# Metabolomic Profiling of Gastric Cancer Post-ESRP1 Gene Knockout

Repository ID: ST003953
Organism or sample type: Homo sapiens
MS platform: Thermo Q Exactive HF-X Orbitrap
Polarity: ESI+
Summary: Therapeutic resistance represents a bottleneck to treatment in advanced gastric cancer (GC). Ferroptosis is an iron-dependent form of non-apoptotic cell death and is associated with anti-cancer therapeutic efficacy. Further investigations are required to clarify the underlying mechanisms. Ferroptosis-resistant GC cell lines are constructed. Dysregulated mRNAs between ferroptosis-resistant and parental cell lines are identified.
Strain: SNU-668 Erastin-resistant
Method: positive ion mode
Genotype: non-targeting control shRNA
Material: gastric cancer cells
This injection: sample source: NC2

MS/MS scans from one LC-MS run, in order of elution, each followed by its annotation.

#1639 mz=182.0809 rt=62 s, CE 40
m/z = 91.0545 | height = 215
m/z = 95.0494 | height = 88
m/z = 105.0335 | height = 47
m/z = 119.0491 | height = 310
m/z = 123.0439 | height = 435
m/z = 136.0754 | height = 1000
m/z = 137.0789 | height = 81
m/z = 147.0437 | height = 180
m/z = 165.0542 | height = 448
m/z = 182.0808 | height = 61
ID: Ion formula C9H12NO3+; adduct and structure open. Class: Carboxylic acids and derivatives.
Assigned peaks: 91.0545 C7H7+ loss of C2H5NO3 | 95.0494 C6H7O+ loss of C3H5NO2 | 105.0335 C7H5O+ loss of C2H7NO2 | 119.0491 C8H7O+ loss of CH5NO2 | 123.0439 C7H7O2+ loss of C2H5NO | 136.0754 C8H10NO+ loss of CH2O2 | 147.0437 C9H7O2+ loss of H2O + NH3 | 165.0542 C9H9O3+ loss of NH3 | 182.0808 C9H12NO3+ precursor

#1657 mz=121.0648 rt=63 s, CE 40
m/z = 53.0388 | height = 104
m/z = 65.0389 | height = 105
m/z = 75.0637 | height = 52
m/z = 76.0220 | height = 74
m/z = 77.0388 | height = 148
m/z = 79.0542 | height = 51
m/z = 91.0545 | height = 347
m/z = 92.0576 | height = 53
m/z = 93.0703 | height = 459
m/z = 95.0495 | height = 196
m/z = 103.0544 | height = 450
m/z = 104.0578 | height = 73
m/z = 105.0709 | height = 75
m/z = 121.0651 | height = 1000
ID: Ion formula C8H9O+; adduct and structure open. Class: Benzene and substituted derivatives.
Assigned peaks: 53.0388 C4H5+ loss of C4H4O | 65.0389 C5H5+ loss of C3H4O | 77.0388 C6H5+ loss of C2H4O | 79.0542 C6H7+ loss of C2H2O | 91.0545 C7H7+ loss of CH2O | 93.0703 C7H9+ loss of CO | 95.0495 C6H7O+ loss of C2H2 | 103.0544 C8H7+ loss of H2O | 121.0651 C8H9O+ precursor

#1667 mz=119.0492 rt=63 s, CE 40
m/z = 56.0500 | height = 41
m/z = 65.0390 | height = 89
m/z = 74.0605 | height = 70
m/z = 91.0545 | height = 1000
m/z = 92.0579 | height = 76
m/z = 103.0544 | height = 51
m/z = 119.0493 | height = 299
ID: Ion formula C8H7O+; adduct and structure open.
Chance of each structure for C8H8O2 [M+H-H2O]+: Phenylacetic acid, O=C(O)Cc1ccccc1, p=0.30 | none of these, p=0.70
Assigned peaks: 65.0390 C5H5+ loss of C3H2O | 91.0545 C7H7+ loss of CO | 119.0493 C8H7O+ precursor

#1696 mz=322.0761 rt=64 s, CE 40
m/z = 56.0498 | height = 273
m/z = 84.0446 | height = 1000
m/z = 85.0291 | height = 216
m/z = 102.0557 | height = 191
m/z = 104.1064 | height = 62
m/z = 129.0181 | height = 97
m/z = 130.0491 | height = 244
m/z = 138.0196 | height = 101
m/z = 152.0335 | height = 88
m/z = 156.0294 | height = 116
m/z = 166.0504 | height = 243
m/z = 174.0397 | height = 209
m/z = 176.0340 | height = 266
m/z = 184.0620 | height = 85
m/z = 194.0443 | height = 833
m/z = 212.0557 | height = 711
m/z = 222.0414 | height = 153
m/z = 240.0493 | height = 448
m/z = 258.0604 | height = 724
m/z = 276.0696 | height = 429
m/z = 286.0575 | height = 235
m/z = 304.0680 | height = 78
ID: C11H16NO10+; most likely C11H15NO10 as [M+H]+. No structure assigned.
Chance of each structure for C11H15NO10 [M+H]+: O=C(O)CCC(NC(=O)CC(O)(CC(=O)O)C(=O)O)C(=O)O, p=0.37 | O=C(O)CCC(NC(=O)C(O)(CC(=O)O)CC(=O)O)C(=O)O, p=0.11 | NC(CCC(=O)O)C(=O)OC(CC(=O)O)(CC(=O)O)C(=O)O, p=0.06 | none of these, p=0.46
Assigned peaks: 56.0498 C3H6N+ | 84.0446 C4H6NO+ | 85.0291 C4H5O2+ | 102.0557 C4H8NO2+ | 129.0181 C5H5O4+ | 130.0491 C5H8NO3+ | 138.0196 C6H4NO3+ | 152.0335 C7H6NO3+ | 156.0294 C6H6NO4+ | 166.0504 C8H8NO3+ | 174.0397 C6H8NO5+ | 176.0340 C9H6NO3+ | 194.0443 C9H8NO4+ | 212.0557 C9H10NO5+ | 258.0604 C10H12NO7+ loss of CH2O2 + H2O

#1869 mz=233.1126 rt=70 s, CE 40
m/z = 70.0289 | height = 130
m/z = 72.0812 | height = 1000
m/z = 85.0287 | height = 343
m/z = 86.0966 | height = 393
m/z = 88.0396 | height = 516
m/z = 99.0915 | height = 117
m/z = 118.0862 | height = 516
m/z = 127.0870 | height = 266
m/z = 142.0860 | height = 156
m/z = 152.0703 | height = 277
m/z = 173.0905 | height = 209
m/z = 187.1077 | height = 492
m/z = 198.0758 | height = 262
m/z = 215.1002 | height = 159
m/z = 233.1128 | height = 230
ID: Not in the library, but it fragments like aspartylleucine (CC(C)CC(NC(=O)C(N)CC(=O)O)C(=O)O) offset by -14.0157 = -CH2. Formula C9H16N2O5, [M+H]+. The link is tentative.
Assigned peaks: 70.0289 C3H4NO+ | 72.0812 C4H10N+ | 86.0966 C5H12N+ | 88.0396 C3H6NO2+ | 99.0915 C5H11N2+ | 118.0862 C5H12NO2+ | 127.0870 C6H11N2O+ | 142.0860 C7H12NO2+ loss of C2H5NO3 | 152.0703 C8H10NO2+ loss of CH7NO3 | 187.1077 C8H15N2O3+ loss of CH2O2 | 198.0758 C9H12NO4+ loss of H2O + NH3 | 233.1128 C9H17N2O5+ precursor

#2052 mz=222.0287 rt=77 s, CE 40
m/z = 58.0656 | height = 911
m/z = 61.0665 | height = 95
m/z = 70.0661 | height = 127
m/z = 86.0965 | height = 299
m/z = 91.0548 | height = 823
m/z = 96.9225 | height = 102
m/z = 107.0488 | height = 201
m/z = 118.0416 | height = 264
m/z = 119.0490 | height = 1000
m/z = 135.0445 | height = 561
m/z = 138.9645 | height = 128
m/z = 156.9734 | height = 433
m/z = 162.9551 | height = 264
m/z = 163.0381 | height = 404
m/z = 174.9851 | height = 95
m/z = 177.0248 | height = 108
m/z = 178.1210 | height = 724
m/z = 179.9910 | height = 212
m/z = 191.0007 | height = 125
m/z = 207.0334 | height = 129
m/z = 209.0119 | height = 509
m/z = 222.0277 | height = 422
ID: Ion formula C5H14KNO4P+; adduct and structure open. Another ion of the same compound would help confirm this.
Assigned peaks: 58.0656 C3H8N+ | 70.0661 C4H8N+ | 86.0965 C5H12N+ | 162.9551 C2H5KO4P+ loss of C3H9N | 222.0277 C5H14KNO4P+ precursor

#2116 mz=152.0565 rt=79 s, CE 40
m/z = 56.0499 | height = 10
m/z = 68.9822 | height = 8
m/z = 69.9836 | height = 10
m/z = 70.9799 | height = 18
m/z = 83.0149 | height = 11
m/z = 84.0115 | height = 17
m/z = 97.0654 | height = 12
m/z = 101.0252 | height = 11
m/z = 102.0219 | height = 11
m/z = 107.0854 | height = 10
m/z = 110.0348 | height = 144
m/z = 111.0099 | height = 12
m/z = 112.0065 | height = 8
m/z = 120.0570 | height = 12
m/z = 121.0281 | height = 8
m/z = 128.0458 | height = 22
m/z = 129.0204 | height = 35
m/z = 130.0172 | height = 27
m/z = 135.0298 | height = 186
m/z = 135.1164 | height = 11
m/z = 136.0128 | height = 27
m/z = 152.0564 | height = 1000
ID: Ion formula C5H6N5O+; adduct and structure open. Class: Imidazopyrimidines.
Assigned peaks: 56.0499 C3H6N+ loss of C2N4O | 110.0348 C4H4N3O+ loss of CH2N2 | 135.0298 C5H3N4O+ loss of NH3 | 152.0564 C5H6N5O+ precursor

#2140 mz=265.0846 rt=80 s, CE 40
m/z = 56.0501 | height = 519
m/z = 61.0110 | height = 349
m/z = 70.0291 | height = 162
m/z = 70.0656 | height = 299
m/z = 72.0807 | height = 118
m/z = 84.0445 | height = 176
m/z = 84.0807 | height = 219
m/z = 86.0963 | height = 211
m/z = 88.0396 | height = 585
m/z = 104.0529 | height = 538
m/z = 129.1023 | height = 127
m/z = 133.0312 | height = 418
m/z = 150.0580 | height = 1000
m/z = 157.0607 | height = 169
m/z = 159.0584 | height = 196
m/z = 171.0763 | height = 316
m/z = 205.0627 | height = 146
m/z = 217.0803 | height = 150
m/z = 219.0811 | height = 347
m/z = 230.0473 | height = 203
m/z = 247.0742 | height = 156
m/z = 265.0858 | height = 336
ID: C9H17N2O5S+; most likely C9H16N2O5S as [M+H]+. No structure assigned. Class: Carboxylic acids and derivatives.
Chance of each structure for C9H16N2O5S [M+H]+: Asp-Met, CSCCC(NC(=O)C(N)CC(=O)O)C(=O)O, p=0.47 | none of these, p=0.53
Assigned peaks: 56.0501 C3H6N+ | 61.0110 C2H5S+ | 70.0291 C3H4NO+ | 70.0656 C4H8N+ | 72.0807 C4H10N+ | 84.0445 C4H6NO+ | 84.0807 C5H10N+ | 86.0963 C5H12N+ | 88.0396 C3H6NO2+ | 104.0529 C4H10NS+ | 129.1023 C6H13N2O+ | 133.0312 C5H9O2S+ | 150.0580 C5H12NO2S+ | 157.0607 C6H9N2O3+ | 159.0584 C6H11N2OS+ | 171.0763 C7H11N2O3+ loss of C2H6O2S | 230.0473 C9H12NO4S+ loss of H2O + NH3 | 247.0742 C9H15N2O4S+ loss of H2O | 265.0858 C9H17N2O5S+ precursor

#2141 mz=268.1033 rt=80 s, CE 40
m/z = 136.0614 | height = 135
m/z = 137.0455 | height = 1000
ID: Ion formula C10H14N5O4+; adduct and structure open.
Assigned peaks: 136.0614 C5H6N5+ | 137.0455 C5H5N4O+

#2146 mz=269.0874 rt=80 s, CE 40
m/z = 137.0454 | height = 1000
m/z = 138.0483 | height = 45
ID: C10H12N4O5, seen as [M+H]+; assigned to Inosine, O=c1nc[nH]c2c1ncn2C1OC(CO)C(O)C1O. Class: Purine nucleosides.
Chance of each structure for C10H12N4O5 [M+H]+: Inosine, O=c1nc[nH]c2c1ncn2C1OC(CO)C(O)C1O, p=0.91 | none of these, p=0.09
Assigned peaks: 137.0454 C5H5N4O+ from *n1cnc2c(=O)nc[nH]c21

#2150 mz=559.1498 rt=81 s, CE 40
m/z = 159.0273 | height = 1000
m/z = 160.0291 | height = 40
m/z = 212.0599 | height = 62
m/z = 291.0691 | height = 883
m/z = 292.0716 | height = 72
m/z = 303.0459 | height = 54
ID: Ion formula C20H24N8NaO10+; adduct and structure open.

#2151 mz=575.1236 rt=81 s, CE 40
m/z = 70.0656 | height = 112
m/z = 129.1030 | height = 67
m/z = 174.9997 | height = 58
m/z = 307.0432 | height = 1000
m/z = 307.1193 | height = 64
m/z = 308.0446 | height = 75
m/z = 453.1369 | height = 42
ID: Ion formula C20H24KN8O10+; adduct and structure open. Another ion of the same compound would help confirm this.
Assigned peaks: 70.0656 C4H8N+ | 129.1030 C6H13N2O+ | 174.9997 C4H8KO5+ | 307.1193 C17H15N4O2+ | 453.1369 C17H21N6O9+
